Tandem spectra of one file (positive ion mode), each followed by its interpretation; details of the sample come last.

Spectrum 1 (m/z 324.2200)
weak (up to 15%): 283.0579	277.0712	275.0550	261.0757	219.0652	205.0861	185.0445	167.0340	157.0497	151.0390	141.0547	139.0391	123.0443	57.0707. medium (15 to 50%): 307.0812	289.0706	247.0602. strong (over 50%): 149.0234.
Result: Not annotated. Retention time: 1875 s.

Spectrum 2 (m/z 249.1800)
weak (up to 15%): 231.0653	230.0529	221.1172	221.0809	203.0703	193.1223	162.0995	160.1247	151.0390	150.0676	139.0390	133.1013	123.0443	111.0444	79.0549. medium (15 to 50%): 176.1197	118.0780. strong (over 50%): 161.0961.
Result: No confident match or formula. Retention time: 1833 s.

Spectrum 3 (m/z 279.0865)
weak (up to 15%): 261.0758 [C14H13O5+ (loss of H2O)]	233.0809 [C13H13O4+ (loss of CH2O2)]	217.0860 [C13H13O3+ (loss of CH2O3)]	215.0704	205.0861	199.0754 [C13H11O2+ (loss of CH4O4)]	177.0911	142.0581	140.0469	111.0444 [C6H7O2+ (loss of C8H8O4)]	96.0575	95.0497	57.0708. medium (15 to 50%): 149.0234 [C8H5O3+ (loss of C6H10O3)]	139.0390 [C7H7O3+ (loss of C7H8O3)]	123.0443 [C7H7O2+ (loss of C7H8O4)]	97.0653 [C6H9O+ (loss of C8H6O5)]. strong (over 50%): 141.0546 [C7H9O3+ (loss of C7H6O3)].
Result: Ion C14H15O6+, likely [M+H]+ of C14H14O6; structure open. Estimated probability 0.91. Retention time: 1831 s.

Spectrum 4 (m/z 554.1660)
weak (up to 15%): 351.0862 [C20H15O6+]	275.0548 [C14H11O6+]	247.0605 [C13H11O5+]	219.0651 [C12H11O4+]	191.0704 [C11H11O3+]. medium (15 to 50%): 537.1391 [C28H25O11+ (loss of NH3)]	491.1336 [C27H23O9+ (loss of CH5NO2)]	473.1232 [C27H21O8+ (loss of CH7NO3)]	399.1072 [C21H19O8+ (loss of C7H9NO3)]	363.0861 [C21H15O6+ (loss of C7H13NO5)]	353.1019 [C20H17O6+]	337.1074 [C20H17O5+]	259.0601 [C14H11O5+]	243.0653 [C14H11O4+]	141.0546 [C7H9O3+]. strong (over 50%): 519.1287 [C28H23O10+ (loss of H2O + NH3)]	501.1179 [C28H21O9+ (loss of 2 H2O + NH3)]	381.0968 [C21H17O7+ (loss of C7H11NO4)].
Result: Ion C28H28NO11+, likely [M+NH4]+ of C28H24O11; structure open. Estimated probability 0.97. Retention time: 1867 s.

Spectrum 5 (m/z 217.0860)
weak (up to 15%): 200.0791	189.0911 [C12H13O2+ (loss of CO)]	175.0755 [C11H11O2+ (loss of C2H2O)]	173.0809	171.0806 [C12H11O+ (loss of CH2O2)]	161.0962 [C11H13O+ (loss of C2O2)]	147.0804 [C10H11O+ (loss of C3H2O2)]	143.0856 [C11H11+ (loss of C2H2O3)]	139.0391 [C7H7O3+ (loss of C6H6)]	135.0442 [C8H7O2+ (loss of C5H6O)]	129.0699 [C10H9+ (loss of C3H4O3)]	123.0443 [C7H7O2+ (loss of C6H6O)]	111.1172	111.0445 [C6H7O2+ (loss of C7H6O)]	107.0495 [C7H7O+ (loss of C6H6O2)]	69.0707 [C5H9+ (loss of C8H4O3)]. medium (15 to 50%): 199.0754 [C13H11O2+ (loss of H2O)]. strong (over 50%): 217.0861 [C13H13O3+ precursor].
Result: Composition C13H13O3+; not identified further. Estimated probability 1.00. Retention time: 1852 s.

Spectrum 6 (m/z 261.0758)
weak (up to 15%): 205.0859 [C12H13O3+ (loss of C2O2)]	199.0753 [C13H11O2+ (loss of CH2O3)]	187.0754 [C12H11O2+ (loss of C2H2O3)]	177.0910 [C11H13O2+ (loss of C3O3)]	171.0803 [C12H11O+ (loss of C2H2O4)]	159.0805	151.0390 [C8H7O3+ (loss of C6H6O2)]	143.0855	121.0286 [C7H5O2+ (loss of C7H8O3)]	111.0444 [C6H7O2+ (loss of C8H6O3)]	95.0496 [C6H7O+ (loss of C8H6O4)]. medium (15 to 50%): 261.0757 [C14H13O5+ precursor]	243.0651 [C14H11O4+ (loss of H2O)]	233.0807 [C13H13O4+ (loss of CO)]	217.0859 [C13H13O3+ (loss of CO2)]	215.0702 [C13H11O3+ (loss of CH2O2)]	139.0390 [C7H7O3+ (loss of C7H6O2)]. strong (over 50%): 123.0442 [C7H7O2+ (loss of C7H6O3)].
Result: Composition C14H13O5+; not identified further. Estimated probability 0.99. Retention time: 1876 s.

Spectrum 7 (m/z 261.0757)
weak (up to 15%): 243.0654 [C14H11O4+ (loss of H2O)]	205.0861 [C12H13O3+ (loss of C2O2)]	199.0755 [C13H11O2+ (loss of CH2O3)]	189.0911 [C12H13O2+ (loss of C2O3)]	187.0755 [C12H11O2+ (loss of C2H2O3)]	177.0912 [C11H13O2+ (loss of C3O3)]	171.0806 [C12H11O+ (loss of C2H2O4)]	151.0391 [C8H7O3+ (loss of C6H6O2)]	143.0857	121.0287 [C7H5O2+ (loss of C7H8O3)]	111.0445 [C6H7O2+ (loss of C8H6O3)]	95.0497 [C6H7O+ (loss of C8H6O4)]. medium (15 to 50%): 261.0759 [C14H13O5+ precursor]	233.0809 [C13H13O4+ (loss of CO)]	217.0861 [C13H13O3+ (loss of CO2)]	215.0704 [C13H11O3+ (loss of CH2O2)]	139.0391 [C7H7O3+ (loss of C7H6O2)]. strong (over 50%): 123.0443 [C7H7O2+ (loss of C7H6O3)].
Result: Composition C14H13O5+; not identified further. Estimated probability 0.99. Retention time: 1844 s.

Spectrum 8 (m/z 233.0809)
weak (up to 15%): 215.0703 [C13H11O3+ (loss of H2O)]	214.0151	191.0704	171.1381	168.0257	151.0391 [C8H7O3+ (loss of C5H6O)]	141.0547 [C7H9O3+ (loss of C6H4O)]	131.0857	124.0520	83.0498 [C5H7O+ (loss of C8H6O3)]. medium (15 to 50%): 205.0861 [C12H13O3+ (loss of CO)]	187.0755 [C12H11O2+ (loss of CH2O2)]	177.0912 [C11H13O2+ (loss of C2O2)]	159.0806 [C11H11O+ (loss of C2H2O3)]	111.0444 [C6H7O2+ (loss of C7H6O2)]	95.0497 [C6H7O+ (loss of C7H6O3)]. strong (over 50%): 233.0809 [C13H13O4+ precursor]	123.0443 [C7H7O2+ (loss of C6H6O2)].
Result: Composition C13H13O4+; not identified further. Estimated probability 0.99. Retention time: 1877 s.

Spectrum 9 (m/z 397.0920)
weak (up to 15%): 361.0704	341.1021 [C19H17O6+ (loss of C2O2)]	337.0707	324.0949	295.0966 [C18H15O4+ (loss of C3H2O4)]	260.0680	259.0602 [C14H11O5+ (loss of C7H6O3)]	241.0496	231.0652 [C13H11O4+ (loss of C8H6O4)]	219.0654	151.0390 [C8H7O3+]	109.0288 [C6H5O2+]. medium (15 to 50%): 397.0919 [C21H17O8+ precursor]	379.0813 [C21H15O7+ (loss of H2O)]	369.0970 [C20H17O7+ (loss of CO)]	351.0863 [C20H15O6+ (loss of CH2O2)]	287.0550 [C15H11O6+ (loss of C6H6O2)]. strong (over 50%): 323.0913 [C19H15O5+ (loss of C2H2O3)].
Result: Ion C21H17O8+, likely [M+H]+ of C21H16O8; structure open. Estimated probability 0.96. Retention time: 1873 s.
Chance of each structure for C21H16O8 [M+H]+: CC1=CC(=O)C2(O)C(=O)C3=C(O)C(=O)C4=C(Oc5cc(C)cc(O)c5O4)C3(C)C12: 0.26; CC1=CC(=O)C2(O)C(=O)C3=C(O)C(=O)C4=C(Oc5c(O)cc(C)cc5O4)C3(C)C12: 0.17; not listed: 0.57

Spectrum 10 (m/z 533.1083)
weak (up to 15%): 516.1011	514.0849	488.1056	460.1111	449.1233	431.1126 [C25H19O7+ (loss of C3H2O4)]	410.0624	409.0552 [C21H13O9+ (loss of C7H8O2)]	395.0760	381.0602	259.0601 [C14H11O5+]	245.0443 [C13H9O5+]	229.0490. medium (15 to 50%): 533.1074 [C28H21O11+ precursor]	451.0110. strong (over 50%): 515.0972 [C28H19O10+ (loss of H2O)]	487.1022 [C27H19O9+ (loss of CH2O2)]	459.1072 [C26H19O8+ (loss of C2H2O3)].
Result: Ion C28H21O11+, likely [M+H]+ of C28H20O11; structure open. Estimated probability 0.97. Retention time: 1872 s.

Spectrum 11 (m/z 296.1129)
weak (up to 15%): 279.0863 [C14H15O6+ (loss of NH3)]	262.0792	243.0652 [C14H11O4+ (loss of 2 H2O + NH3)]	215.0703 [C13H11O3+ (loss of CH7NO3)]	205.0860	199.0753 [C13H11O2+ (loss of CH7NO4)]	187.0756	177.0911	140.0469	121.0287	111.0444	97.0653 [C6H9O+ (loss of C8H9NO5)]. medium (15 to 50%): 233.0808 [C13H13O4+ (loss of CH5NO2)]	217.0860 [C13H13O3+ (loss of CH5NO3)]	141.0546 [C7H9O3+ (loss of C7H9NO3)]	139.0390 [C7H7O3+ (loss of C7H11NO3)]	123.0443 [C7H7O2+ (loss of C7H11NO4)]. strong (over 50%): 261.0757 [C14H13O5+ (loss of H2O + NH3)].
Result: Composition C14H18NO6+; not identified further. Estimated probability 1.00. Retention time: 1838 s.

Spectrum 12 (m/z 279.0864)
weak (up to 15%): 261.0758 [C14H13O5+ (loss of H2O)]	233.0809 [C13H13O4+ (loss of CH2O2)]	217.0860 [C13H13O3+ (loss of CH2O3)]	215.0703	205.0861	199.0755 [C13H11O2+ (loss of CH4O4)]	187.0755	177.0912	149.0234 [C8H5O3+ (loss of C6H10O3)]	142.0580	140.0469	111.0444 [C6H7O2+ (loss of C8H8O4)]	96.0575	95.0497. medium (15 to 50%): 139.0391 [C7H7O3+ (loss of C7H8O3)]	123.0443 [C7H7O2+ (loss of C7H8O4)]	97.0653 [C6H9O+ (loss of C8H6O5)]. strong (over 50%): 141.0546 [C7H9O3+ (loss of C7H6O3)].
Result: Ion C14H15O6+, likely [M+H]+ of C14H14O6; structure open. Estimated probability 0.91. Retention time: 1847 s.

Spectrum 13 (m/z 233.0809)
weak (up to 15%): 215.0703 [C13H11O3+ (loss of H2O)]	206.0893	191.0702	178.0943	168.0257	151.0389	143.0703	141.0546 [C7H9O3+ (loss of C6H4O)]	131.0856	124.0476	95.0496 [C6H7O+ (loss of C7H6O3)]. medium (15 to 50%): 205.0860 [C12H13O3+ (loss of CO)]	187.0754 [C12H11O2+ (loss of CH2O2)]	177.0911 [C11H13O2+ (loss of C2O2)]	159.0805 [C11H11O+ (loss of C2H2O3)]	111.0444 [C6H7O2+ (loss of C7H6O2)]. strong (over 50%): 233.0807 [C13H13O4+ precursor]	123.0443 [C7H7O2+ (loss of C6H6O2)].
Result: Composition C13H13O4+; not identified further. Estimated probability 0.99. Retention time: 1828 s.

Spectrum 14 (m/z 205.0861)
weak (up to 15%): 187.0754 [C12H11O2+ (loss of H2O)]	177.0911	163.9403	159.0805	158.0530	150.0267	87.0447	57.0707 [C4H9+ (loss of C8H4O3)]. medium (15 to 50%): 205.0860 [C12H13O3+ precursor]. strong (over 50%): 149.0233 [C8H5O3+ (loss of C4H8)].
Result: Composition C12H13O3+; not identified further. Estimated probability 1.00. Retention time: 1853 s.

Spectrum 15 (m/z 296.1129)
weak (up to 15%): 279.0863 [C14H15O6+ (loss of NH3)]	262.0791	243.0652	215.0702 [C13H11O3+ (loss of CH7NO3)]	205.0860	199.0754 [C13H11O2+ (loss of CH7NO4)]	187.0753	177.0911	140.0469	111.0444	97.0653 [C6H9O+ (loss of C8H9NO5)]	95.0496. medium (15 to 50%): 233.0808 [C13H13O4+ (loss of CH5NO2)]	217.0860 [C13H13O3+ (loss of CH5NO3)]	141.0546 [C7H9O3+ (loss of C7H9NO3)]	139.0390 [C7H7O3+ (loss of C7H11NO3)]	123.0443 [C7H7O2+ (loss of C7H11NO4)]. strong (over 50%): 261.0757 [C14H13O5+ (loss of H2O + NH3)].
Result: Composition C14H18NO6+; not identified further. Estimated probability 1.00. Retention time: 1854 s.

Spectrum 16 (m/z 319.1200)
weak (up to 15%): 319.1177 [C17H19O6+ precursor]	301.0694	283.0579	273.1122 [C16H17O4+ (loss of CH2O2)]	259.0966 [C15H15O4+ (loss of C2H4O2)]	259.0602 [C14H11O5+ (loss of C3H8O)]	255.1016 [C16H15O3+ (loss of CH2O2 + H2O)]	243.0652 [C14H11O4+ (loss of C3H8O2)]	163.0755 [C10H11O2+ (loss of C7H8O4)]	153.0911 [C9H13O2+ (loss of C8H6O4)]	151.0754 [C9H11O2+ (loss of C8H8O4)]	151.0390 [C8H7O3+ (loss of C9H12O3)]	139.0391 [C7H7O3+ (loss of C10H12O3)]	125.0599 [C7H9O2+ (loss of C10H10O4)]. medium (15 to 50%): 301.1070 [C17H17O5+ (loss of H2O)]	283.0965 [C17H15O4+ (loss of 2 H2O)]	123.0443 [C7H7O2+ (loss of C10H12O4)]. strong (over 50%): 181.0860 [C10H13O3+ (loss of C7H6O3)].
Result: Ion C17H19O6+, likely [M+H]+ of C17H18O6; structure open. Estimated probability 0.97. Retention time: 1844 s.
Chance of each structure for C17H18O6 [M+H]+: Versispiroketal A, CC1=CC(=O)C2(O)CC(C)(O)C1C21Oc2cc(C)cc(O)c2O1: 0.41; not listed: 0.59

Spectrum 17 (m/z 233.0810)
weak (up to 15%): 215.0703 [C13H11O3+ (loss of H2O)]	206.0891	191.0703	178.0943	168.0254	151.0391	141.0546 [C7H9O3+ (loss of C6H4O)]	131.0856	124.0476	95.0497 [C6H7O+ (loss of C7H6O3)]	83.0498. medium (15 to 50%): 205.0860 [C12H13O3+ (loss of CO)]	187.0754 [C12H11O2+ (loss of CH2O2)]	177.0911 [C11H13O2+ (loss of C2O2)]	159.0805 [C11H11O+ (loss of C2H2O3)]	111.0444 [C6H7O2+ (loss of C7H6O2)]. strong (over 50%): 233.0808 [C13H13O4+ precursor]	123.0443 [C7H7O2+ (loss of C6H6O2)].
Result: Composition C13H13O4+; not identified further. Estimated probability 0.99. Retention time: 1845 s.

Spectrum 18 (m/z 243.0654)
weak (up to 15%): 225.0546	216.0736	197.0595	187.0753 [C12H11O2+ (loss of C2O2)]	159.0804	131.0858	121.0287. strong (over 50%): 243.0651 [C14H11O4+ precursor]	215.0702 [C13H11O3+ (loss of CO)].
Result: Composition C14H11O4+; not identified further. Estimated probability 0.99. Retention time: 1845 s.

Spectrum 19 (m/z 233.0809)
weak (up to 15%): 215.0703 [C13H11O3+ (loss of H2O)]	191.0703	177.0309	168.0257	151.0389 [C8H7O3+ (loss of C5H6O)]	143.0704	141.0547 [C7H9O3+ (loss of C6H4O)]	131.0858	124.0521	95.0497 [C6H7O+ (loss of C7H6O3)]	83.0498. medium (15 to 50%): 205.0860 [C12H13O3+ (loss of CO)]	187.0755 [C12H11O2+ (loss of CH2O2)]	177.0911 [C11H13O2+ (loss of C2O2)]	159.0806 [C11H11O+ (loss of C2H2O3)]	111.0444 [C6H7O2+ (loss of C7H6O2)]. strong (over 50%): 233.0809 [C13H13O4+ precursor]	123.0443 [C7H7O2+ (loss of C6H6O2)].
Result: Composition C13H13O4+; not identified further. Estimated probability 0.99. Retention time: 1861 s.

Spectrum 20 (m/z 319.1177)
weak (up to 15%): 319.1176 [C17H19O6+ precursor]	273.1120 [C16H17O4+ (loss of CH2O2)]	255.1014 [C16H15O3+ (loss of CH2O2 + H2O)]	254.9948	243.0651 [C14H11O4+ (loss of C3H8O2)]	211.0965 [C11H15O4+ (loss of C6H4O2)]	191.0703 [C11H11O3+ (loss of C6H8O3)]	157.0496 [C7H9O4+ (loss of C10H10O2)]	153.0910 [C9H13O2+ (loss of C8H6O4)]	151.0754 [C9H11O2+ (loss of C8H8O4)]	151.0390 [C8H7O3+ (loss of C9H12O3)]	139.0390 [C7H7O3+ (loss of C10H12O3)]	137.0597 [C8H9O2+ (loss of C9H10O4)]	125.0599 [C7H9O2+ (loss of C10H10O4)]	123.0443 [C7H7O2+ (loss of C10H12O4)]. medium (15 to 50%): 301.1069 [C17H17O5+ (loss of H2O)]	283.0963 [C17H15O4+ (loss of 2 H2O)]. strong (over 50%): 181.0859 [C10H13O3+ (loss of C7H6O3)].
Result: Ion C17H19O6+, likely [M+H]+ of C17H18O6; structure open. Estimated probability 0.97. Retention time: 1861 s.
Chance of each structure for C17H18O6 [M+H]+: Versispiroketal A, CC1=CC(=O)C2(O)CC(C)(O)C1C21Oc2cc(C)cc(O)c2O1: 0.41; not listed: 0.59

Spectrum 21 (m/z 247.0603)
weak (up to 15%): 230.0529	229.1949	219.1012	219.0652 [C12H11O4+ (loss of CO)]	205.0858	201.0547 [C12H9O3+ (loss of CH2O2)]	191.0703	177.0547	151.0391	125.0599	123.0443 [C7H7O2+ (loss of C6H4O3)]	107.0707	89.0603	85.1018	71.0863	57.0707. strong (over 50%): 247.0601 [C13H11O5+ precursor]	229.0496 [C13H9O4+ (loss of H2O)].
Result: Composition C13H11O5+; not identified further. Estimated probability 1.00. Retention time: 1846 s.

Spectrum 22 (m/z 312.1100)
weak (up to 15%): 277.0708	259.0602	233.0810 [C13H13O4+ (loss of CH5NO3)]	232.0732	231.0653	156.0372	151.0390	139.0390 [C7H7O3+ (loss of C7H11NO4)]	127.0391 [C6H7O3+ (loss of C8H11NO4)]	123.0443	111.0444. medium (15 to 50%): 249.0757 [C13H13O5+ (loss of CH5NO2)]	195.0289 [C9H7O5+ (loss of C5H11NO2)]	149.0234 [C8H5O3+ (loss of C6H13NO4)]	109.0288 [C6H5O2+]	91.0547 [C7H7+]. strong (over 50%): 155.0339 [C7H7O4+ (loss of C7H11NO3)]	141.0546 [C7H9O3+ (loss of C7H9NO4)].
Result: Ion C14H18NO7+, likely [M+NH4]+ of C14H14O7; structure open. Estimated probability 0.99. Retention time: 1850 s.

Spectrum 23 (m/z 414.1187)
weak (up to 15%): 398.0954	395.0762	367.0813 [C20H15O7+ (loss of CH5NO)]	355.0815	341.1021 [C19H17O6+ (loss of C2H3NO2)]	337.0706	295.0965 [C18H15O4+ (loss of C3H5NO4)]	260.0680	259.0601 [C14H11O5+ (loss of C7H9NO3)]	231.0653 [C13H11O4+ (loss of C8H9NO4)]	151.0391 [C8H7O3+]	109.0288 [C6H5O2+]. medium (15 to 50%): 379.0813 [C21H15O7+ (loss of H2O + NH3)]	369.0969 [C20H17O7+ (loss of CH3NO)]	351.0863 [C20H15O6+ (loss of CH5NO2)]	287.0550 [C15H11O6+ (loss of C6H9NO2)]. strong (over 50%): 397.0918 [C21H17O8+ (loss of NH3)]	323.0913 [C19H15O5+ (loss of C2H5NO3)].
Result: Ion C21H20NO8+, likely [M+NH4]+ of C21H16O8; structure open. Estimated probability 0.95. Retention time: 1839 s.
Chance of each structure for C21H16O8 [M+NH4]+: CC1=CC(=O)C2(O)C(=O)C3=C(O)C(=O)C4=C(Oc5cc(C)cc(O)c5O4)C3(C)C12: 0.23; CC1=CC(=O)C2(O)C(=O)C3=C(O)C(=O)C4=C(Oc5c(O)cc(C)cc5O4)C3(C)C12: 0.16; not listed: 0.61

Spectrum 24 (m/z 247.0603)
weak (up to 15%): 230.0528	229.1949	229.0858	219.1014	219.0652 [C12H11O4+ (loss of CO)]	205.0863	201.0910	201.0546 [C12H9O3+ (loss of CH2O2)]	191.0701 [C11H11O3+ (loss of C2O2)]	139.0391	123.0443 [C7H7O2+ (loss of C6H4O3)]	109.0652	107.0705	89.0602	85.1018	71.0863. strong (over 50%): 247.0600 [C13H11O5+ precursor]	229.0495 [C13H9O4+ (loss of H2O)].
Result: Ion C13H11O5+, likely [M+H]+ of C13H10O5; structure open. Estimated probability 0.95. Retention time: 1830 s.

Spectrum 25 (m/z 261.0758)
weak (up to 15%): 243.0652 [C14H11O4+ (loss of H2O)]	205.0860 [C12H13O3+ (loss of C2O2)]	199.0754 [C13H11O2+ (loss of CH2O3)]	189.0911 [C12H13O2+ (loss of C2O3)]	187.0754 [C12H11O2+ (loss of C2H2O3)]	177.0910 [C11H13O2+ (loss of C3O3)]	171.0805 [C12H11O+ (loss of C2H2O4)]	151.0390 [C8H7O3+ (loss of C6H6O2)]	143.0856 [C11H11+ (loss of C3H2O5)]	121.0287 [C7H5O2+ (loss of C7H8O3)]	111.0444 [C6H7O2+ (loss of C8H6O3)]	95.0496 [C6H7O+ (loss of C8H6O4)]. medium (15 to 50%): 261.0758 [C14H13O5+ precursor]	233.0808 [C13H13O4+ (loss of CO)]	217.0860 [C13H13O3+ (loss of CO2)]	215.0703 [C13H11O3+ (loss of CH2O2)]	139.0390 [C7H7O3+ (loss of C7H6O2)]. strong (over 50%): 123.0443 [C7H7O2+ (loss of C7H6O3)].
Result: Composition C14H13O5+; not identified further. Estimated probability 0.99. Retention time: 1860 s.

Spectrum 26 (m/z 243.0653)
weak (up to 15%): 216.0738	199.0756	197.0597	187.0754 [C12H11O2+ (loss of C2O2)]	159.0806	139.0392	131.0855	121.0287	113.0602	109.1016	95.0861. strong (over 50%): 243.0652 [C14H11O4+ precursor]	215.0703 [C13H11O3+ (loss of CO)].
Result: Ion C14H11O4+, likely [M+H]+ of C14H10O4; structure open. Estimated probability 0.83. Retention time: 1829 s.
Chance of each structure for C14H10O4 [M+H]+: Moracin M, Oc1cc(O)cc(-c2cc3ccc(O)cc3o2)c1: 0.38; piceatannolquinone, O=C1C=CC(C=Cc2cc(O)cc(O)c2)=CC1=O: 0.10; not listed: 0.52

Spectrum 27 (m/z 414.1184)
weak (up to 15%): 398.0951	395.0760	367.0811	355.0813	341.1020 [C19H17O6+ (loss of C2H3NO2)]	295.0964	260.0679	259.0601 [C14H11O5+ (loss of C7H9NO3)]	241.0495	231.0653 [C13H11O4+ (loss of C8H9NO4)]	151.0390 [C8H7O3+]	109.0287 [C6H5O2+]. medium (15 to 50%): 379.0811 [C21H15O7+ (loss of H2O + NH3)]	369.0968 [C20H17O7+ (loss of CH3NO)]	351.0862 [C20H15O6+ (loss of CH5NO2)]	287.0549 [C15H11O6+ (loss of C6H9NO2)]. strong (over 50%): 397.0916 [C21H17O8+ (loss of NH3)]	323.0912 [C19H15O5+ (loss of C2H5NO3)].
Result: Ion C21H20NO8+, likely [M+NH4]+ of C21H16O8; structure open. Estimated probability 0.95. Retention time: 1856 s.
Chance of each structure for C21H16O8 [M+NH4]+: CC1=CC(=O)C2(O)C(=O)C3=C(O)C(=O)C4=C(Oc5cc(C)cc(O)c5O4)C3(C)C12: 0.23; CC1=CC(=O)C2(O)C(=O)C3=C(O)C(=O)C4=C(Oc5c(O)cc(C)cc5O4)C3(C)C12: 0.16; not listed: 0.61

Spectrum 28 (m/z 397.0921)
weak (up to 15%): 341.1021 [C19H17O6+ (loss of C2O2)]	337.0704	324.0950	295.0966 [C18H15O4+ (loss of C3H2O4)]	273.0394 [C14H9O6+ (loss of C7H8O2)]	260.0680	259.0602 [C14H11O5+ (loss of C7H6O3)]	241.0496 [C14H9O4+ (loss of C7H8O4)]	231.0653 [C13H11O4+ (loss of C8H6O4)]	219.0654	151.0391 [C8H7O3+]	109.0288 [C6H5O2+]. medium (15 to 50%): 397.0920 [C21H17O8+ precursor]	379.0813 [C21H15O7+ (loss of H2O)]	369.0971 [C20H17O7+ (loss of CO)]	351.0863 [C20H15O6+ (loss of CH2O2)]	287.0550 [C15H11O6+ (loss of C6H6O2)]. strong (over 50%): 323.0914 [C19H15O5+ (loss of C2H2O3)].
Result: Composition C21H17O8+; not identified further. Estimated probability 0.99. Retention time: 1841 s.

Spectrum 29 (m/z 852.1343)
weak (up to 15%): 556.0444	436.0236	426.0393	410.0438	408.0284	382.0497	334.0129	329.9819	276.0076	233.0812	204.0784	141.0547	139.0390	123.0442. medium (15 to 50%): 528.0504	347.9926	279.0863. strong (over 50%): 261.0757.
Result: Not annotated. Retention time: 1851 s.

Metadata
Sample origin: Aspergillus nidulans
MS platform: Q Exactive
Preparation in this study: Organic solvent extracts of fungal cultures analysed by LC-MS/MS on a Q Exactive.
Extract: organic solvent extract
Genotype: rpdA knockdown
Strain: FGSC A4
Project: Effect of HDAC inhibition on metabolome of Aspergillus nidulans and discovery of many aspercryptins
Tags: HDAC inhibition, natural products, Secondary Metabolites, aspercryptin, fellutamide
Repository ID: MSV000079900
